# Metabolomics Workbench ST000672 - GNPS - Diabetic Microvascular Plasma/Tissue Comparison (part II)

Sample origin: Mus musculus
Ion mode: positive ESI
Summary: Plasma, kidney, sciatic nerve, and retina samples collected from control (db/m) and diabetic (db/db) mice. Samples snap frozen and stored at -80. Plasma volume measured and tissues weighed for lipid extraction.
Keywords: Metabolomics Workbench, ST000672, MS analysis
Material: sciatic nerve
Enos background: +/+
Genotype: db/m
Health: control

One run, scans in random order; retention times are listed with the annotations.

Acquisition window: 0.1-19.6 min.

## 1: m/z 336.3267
strong (>30%): 336.327 [precursor] 319.299 [C22H39O+ loss of NH3]
medium (5-30%): 301.292
weak (<5%): 240.234 [C15H30NO+ loss of C7H12] 226.219 205.199 189.164 151.152 149.136 137.134 [C10H17+] 133.102 [C10H13+] 128.108 [C7H14NO+] 123.117 [C9H15+] 121.101 [C9H13+] 109.102 [C8H13+] 97.101 [C7H13+] 95.086 [C7H11+] 83.089 81.072 69.072 67.058 55.058
## 2: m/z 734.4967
strong (>30%): 549.488 [C35H65O4+]
medium (5-30%): 593.522 184.072
weak (<5%): 676.536 609.258 593.449
## 3: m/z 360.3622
strong (>30%): 360.363 [precursor]
medium (5-30%): 240.269 [C16H34N+] 163.075 119.085 [C9H11+]
weak (<5%): 343.258 343.158 343.099 242.287 117.070 [C9H9+] 115.057 105.035 91.056 [C7H7+] 88.113 [C5H14N+] 77.045 58.067
## 4: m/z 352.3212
strong (>30%): 352.322 [precursor] 335.295 [C22H39O2+ loss of NH3]
medium (5-30%): 337.157 317.288
weak (<5%): 307.299 [C21H39O+ loss of CH3NO] 299.269 224.201 210.188 195.175 195.138 187.151 177.166 175.150 149.132 142.157 123.117 [C9H15+] 121.104 109.102 [C8H13+] 95.085 [C7H11+] 81.072 67.056
## 5: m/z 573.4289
strong (>30%): 573.426 [precursor] 555.418 [C31H59N2O4S+ loss of H2O] 443.367
medium (5-30%): 366.338 [C23H44NO2+] 149.074 [C5H13N2OS+]
weak (<5%): 295.301
## 6: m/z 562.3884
strong (>30%): 562.390 [precursor]
medium (5-30%): 544.376 [C29H55NO6P+ loss of H2O] 421.370 [C27H49O3+]
weak (<5%): 502.279 489.419 457.206 421.397 390.384 347.333 [C24H43O+] 329.318 198.048 98.982 88.113 [C5H14N+]
## 7: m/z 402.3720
strong (>30%): 385.350 [C27H45O+ loss of NH3] 367.338 [C27H43+ loss of H2O + NH3]
medium (5-30%): 367.283 367.232 311.275 285.257 [C21H33+] 257.232 255.213 229.193 215.185 203.183 201.160 187.148 [C14H19+] 179.180 [C13H23+] 175.147 163.144 161.131 149.133 [C11H17+] 147.119 135.117 [C10H15+] 133.100 [C10H13+] 88.115
## 8: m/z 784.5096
strong (>30%): 784.508 [precursor] 599.503 [C39H67O4+]
medium (5-30%): 643.471 [C36H68O7P+]
weak (<5%): 339.292 184.071
## 9: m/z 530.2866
strong (>30%): 530.287 [precursor] 389.271 [C24H37O4+]
weak (<5%): 425.272 330.281 [C22H36NO+] 269.227 [C20H29+] 203.181 [C15H23+] 157.051 103.039 [C4H7O3+]
## 10: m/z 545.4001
strong (>30%): 527.388 [C29H55N2O4S+ loss of H2O] 415.336 [C23H47N2O2S+]
medium (5-30%): 545.403 [precursor] 338.308 [C21H40NO2+] 149.074 [C5H13N2OS+]
weak (<5%): 267.268
## 11: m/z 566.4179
strong (>30%): 566.420 [precursor] 425.404
medium (5-30%): 548.487 548.405 [C29H59NO6P+ loss of H2O] 88.114
weak (<5%): 394.406 [C26H52NO+]
## 12: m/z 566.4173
strong (>30%): 566.419 [precursor]
medium (5-30%): 548.404 369.355 [C27H45+] 184.074 [C5H15NO4P+]
weak (<5%): 564.611 394.407 [C26H52NO+] 258.106 124.999 104.107 [C5H14NO+]
## 13: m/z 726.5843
strong (>30%): 708.579 [C42H78NO7+ loss of H2O] 546.524 [C36H68NO2+] 262.254 [C18H32N+]
medium (5-30%): 564.541 528.512 184.074 [C9H12O4+•]
weak (<5%): 339.282 280.261 264.268 [C18H34N+] 250.250
## 14: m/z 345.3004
strong (>30%): 327.290 [C20H39O3+ loss of H2O]
medium (5-30%): 345.301 [precursor] 328.083 271.262 [C17H35O2+ loss of C3H6O2] 253.253 [C17H33O+ loss of C3H8O3]
weak (<5%): 235.242 95.087 [C7H11+] 71.087 [C5H11+] 57.073
## 15: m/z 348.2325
strong (>30%): 348.233 [precursor] 119.086 [C9H11+]
medium (5-30%): 331.208 [C24H27O+ loss of NH3] 331.005 91.055 [C7H7+]
weak (<5%): 98.986
## 16: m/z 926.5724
strong (>30%): 649.519
medium (5-30%): 926.572 [precursor] 909.549 [C49H82O13P+ loss of NH3] 517.472
## 17: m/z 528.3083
strong (>30%): 528.311 [precursor]
medium (5-30%): 510.300 [C27H45NO6P+ loss of H2O] 387.293
weak (<5%): 431.227 356.301 313.257 185.126 145.102 [C11H13+] 133.106 131.085 [C10H11+] 88.113 [C5H14N+]
## 18: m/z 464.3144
strong (>30%): 464.315 [precursor] 446.305 [C23H45NO5P+ loss of H2O] 310.312 [C20H40NO+] 292.301 [C20H38N+]
medium (5-30%): 390.278 [C20H41NO4P+ loss of C3H6O2]
weak (<5%): 173.021 155.010 [C3H8O5P+]
## 19: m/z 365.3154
strong (>30%): 365.317 [precursor]
medium (5-30%): 292.228 [C18H30NO2+ loss of C4H11N] 123.117 [C9H15+]
weak (<5%): 348.288 323.198 305.003 243.104 226.181 [C13H24NO2+]
## 20: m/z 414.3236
strong (>30%): 414.326 [precursor] 397.296 [C23H41O5+ loss of NH3] 271.156 [C14H23O5+] 88.113
medium (5-30%): 294.182 291.237 209.117 [C12H17O3+] 165.092 [C10H13O2+] 121.065 [C8H9O+] 102.128
weak (<5%): 317.311 177.113 147.080 [C10H11O+] 133.085 89.060
## 21: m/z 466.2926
strong (>30%): 466.295 [precursor] 325.277 [C20H37O3+]
medium (5-30%): 448.281 [C22H43NO6P+ loss of H2O]
weak (<5%): 449.375 448.302 405.978 379.218 340.302
## 22: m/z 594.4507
strong (>30%): 594.449 [precursor]
medium (5-30%): 576.438 [C31H63NO6P+ loss of H2O] 184.074 [C5H15NO4P+]
weak (<5%): 592.563 411.387 104.108 [C5H14NO+]
## 23: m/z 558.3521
strong (>30%): 558.357 [precursor]
medium (5-30%): 540.344 [C29H51NO6P+ loss of H2O] 417.337 [C27H45O3+]
weak (<5%): 520.261 498.181 497.305 [C27H46O6P+ loss of C2H7NO] 497.206 475.027 462.991 459.207 444.985 432.941 410.156 399.328 386.344 [C26H44NO+] 372.239 343.305 325.292 121.099
## 24: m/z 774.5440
strong (>30%): 756.553 716.512 [C43H73O6P+•] 701.533 575.505 [C37H67O4+] 354.281 [C24H36NO+] 184.073 [C5H15NO4P+]
medium (5-30%): 716.551 677.478 625.316 612.606 594.592 594.563 [C41H72NO+] 591.435 [C32H64O7P+] 589.525 589.502 589.482 588.206 576.573 566.217 399.233 [C28H31O2+]

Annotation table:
1 (336.3267): Composition C22H42NO+; not identified further. RT = 3.8 min
2 (734.4967): PS 32:1, C38H72NO10P, [M+H]+; phosphatidylserine by its class-specific fragments. RT = 5.1 min
3 (360.3622): C25H46N+; most likely C25H46N as [M]+. No structure assigned. Class: Benzene and substituted derivatives. Estimated probability 0.94. RT = 2.3 min.
Ranked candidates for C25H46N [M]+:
- 47% (4-ethylphenyl)methyl-dimethyl-tetradecylazanium, CCCCCCCCCCCCCC[N+](C)(C)Cc1ccc(CC)cc1
- 53% not listed
4 (352.3212): Composition C22H42NO2+; not identified further. RT = 2.0 min
5 (573.4289): C31H61N2O5S+; most likely C31H60N2O5S as [M+H]+. No structure assigned. Class: Fatty Acyls. Estimated probability 0.95. RT = 4.9 min.
Ranked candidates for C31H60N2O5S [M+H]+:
- 21% CCCCCCCCCCCCCCCCCCCC(=O)SCCNC(=O)CCNC(=O)C(O)C(C)(C)CO (in silico)
- 79% not listed
6 (562.3884): [M+H]+ of LPE 24:2, C29H56NO7P (rule-based lipid annotation). The chain is known only by its carbons and double bonds. RT = 3.7 min
7 (402.3720): Composition C27H48NO+; not identified further. Class: Steroids and steroid derivatives. RT = 5.3 min
8 (784.5096): Level 3: PS 36:4 | C42H74NO10P | [M+H]+. RT = 5.1 min
9 (530.2866): Composition C26H45NO8P+; not identified further. Class: Glycerophospholipids. Estimated probability 0.97. RT = 1.4 min
10 (545.4001): C29H57N2O5S+; most likely C29H56N2O5S as [M+H]+. No structure assigned. Class: Fatty Acyls. Estimated probability 0.94. RT = 4.0 min.
Ranked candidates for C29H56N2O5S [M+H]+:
- 17% CCCCCCCCCCCCCCCCCC(=O)SCCNC(=O)CCNC(=O)C(O)C(C)(C)CO (in silico)
- 83% not listed
11 (566.4179): lysophosphatidylethanolamine; LPE 24:0; C29H60NO7P; [M+H]+. RT = 5.1 min
12 (566.4173): [M+H]+ of LPC 21:0, C29H60NO7P (rule-based lipid annotation). RT = 3.9 min
13 (726.5843): Composition C42H80NO8+; not identified further. Class: Sphingolipids. Estimated probability 1.00. RT = 5.0 min
14 (345.3004): Composition C20H41O4+; not identified further. Class: Glycerolipids. RT = 3.1 min
15 (348.2325): C24H30NO+; most likely C24H26O as [M+NH4]+. No structure assigned. Estimated probability 0.90. RT = 2.0 min.
Ranked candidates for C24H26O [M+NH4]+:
- 18% 2,4-Bis(1-methyl-1-phenylethyl)phenol, CC(C)(c1ccccc1)c1ccc(O)c(C(C)(C)c2ccccc2)c1
- 3% 3,5-bis(2-phenylpropan-2-yl)phenol, CC(C)(c1ccccc1)c1cc(O)cc(C(C)(C)c2ccccc2)c1
- 79% not listed
16 (926.5724): [M+NH4]+ of PI 40:7, C49H81O13P (rule-based lipid annotation). RT = 5.1 min
17 (528.3083): LPE 22:5, C27H46NO7P, [M+H]+; lysophosphatidylethanolamine by its class-specific fragments. RT = 1.5 min
18 (464.3144): Composition C23H47NO6P+; not identified further. Class: Glycerophospholipids. Estimated probability 1.00. RT = 2.1 min
19 (365.3154): C22H41N2O2+; most likely C22H40N2O2 as [M+H]+. No structure assigned. RT = 0.9 min.
Ranked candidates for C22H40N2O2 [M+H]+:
- 6% CCC(C)(CC)C1C(=O)N(C2CC(C)(C)NC(C)(C)C2)C(=O)C1C(C)C
- 4% CCCCCCCCCC1CC(=O)N(C2CC(C)(C)NC(C)(C)C2)C1=O (in silico)
- 90% not listed
20 (414.3236): Composition C23H44NO5+; not identified further. RT = 1.5 min
21 (466.2926): Fragments are those of a lysophosphatidylethanolamine. Mass fits LPE 17:1, C22H44NO7P, as [M+H]+. The chain is known only by its carbons and double bonds. RT = 1.5 min
22 (594.4507): [M+H]+ of LPC 23:0, C31H64NO7P (rule-based lipid annotation). RT = 4.8 min
23 (558.3521): LPE 24:4, C29H52NO7P, [M+H]+; lysophosphatidylethanolamine by its class-specific fragments. RT = 2.5 min
24 (774.5440): Level 4: C45H77NO7P+. RT = 5.3 min
